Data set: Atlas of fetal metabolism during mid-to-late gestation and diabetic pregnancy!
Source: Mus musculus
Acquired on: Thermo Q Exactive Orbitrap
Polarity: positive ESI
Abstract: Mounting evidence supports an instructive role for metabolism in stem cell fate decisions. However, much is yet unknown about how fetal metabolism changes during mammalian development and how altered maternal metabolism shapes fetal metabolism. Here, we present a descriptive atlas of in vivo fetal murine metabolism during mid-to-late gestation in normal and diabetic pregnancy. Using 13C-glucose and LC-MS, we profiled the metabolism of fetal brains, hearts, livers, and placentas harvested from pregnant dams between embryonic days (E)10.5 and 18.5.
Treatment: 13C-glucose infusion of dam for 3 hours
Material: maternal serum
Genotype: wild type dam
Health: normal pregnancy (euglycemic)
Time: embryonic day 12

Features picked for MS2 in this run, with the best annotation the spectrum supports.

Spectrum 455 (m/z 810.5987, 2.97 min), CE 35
# Very strong, 70-100%
184.073 [C5H15NO4P+]
# Weak, 0-10%
86.097 [C5H12N+] / 125.000 [C2H6O4P+]
-> Lipid: PC 38:4 (C46H84NO8P, [M+H]+).

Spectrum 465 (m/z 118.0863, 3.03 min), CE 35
# Very strong, 70-100%
74.061 [C3H8NO+ (loss of C2H4O)]
# Medium, 10-30%
56.050 [C3H6N+ (loss of C2H6O2)] / 56.962 / 57.073 / 74.057 / 86.901 / 102.055 [C4H8NO2+ (loss of CH4)]
-> The ion is C5H12NO2+.

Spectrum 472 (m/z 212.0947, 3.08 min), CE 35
# Very strong, 70-100%
212.095 [precursor]
# Weak, 0-10%
58.066 [C3H8N+] / 72.081 [C4H10N+] / 90.092 [C4H12NO+] / 123.011 [C3H7O3S+ (loss of C4H11NO)] / 168.069 [C5H14NO3S+ (loss of C2H4O)]
-> The ion is C7H18NO4S+. Likely class: Organic sulfonic acids and derivatives.

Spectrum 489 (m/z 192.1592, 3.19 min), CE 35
# Very strong, 70-100%
174.149 [C9H20NO2+ (loss of H2O)] / 192.159 [precursor]
# Medium, 10-30%
98.097 [C6H12N+ (loss of C3H10O3)] / 116.107 [C6H14NO+ (loss of C3H8O2)] / 156.138 [C9H18NO+ (loss of 2 H2O)]
# Weak, 0-10%
59.050 [C3H7O+]
-> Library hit: Triisopropanolamine; C9H21NO3; [M+H]+; CC(O)CN(CC(C)O)CC(C)O. Regioisomers cannot be ruled out by MS2.

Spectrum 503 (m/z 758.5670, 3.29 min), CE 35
# Very strong, 70-100%
184.073 [C5H15NO4P+]
# Weak, 0-10%
86.097 [C5H12N+] / 125.000 [C2H6O4P+]
-> Fragments are those of a phosphatidylcholine. Mass fits PC 34:2, C42H80NO8P, as [M+H]+.
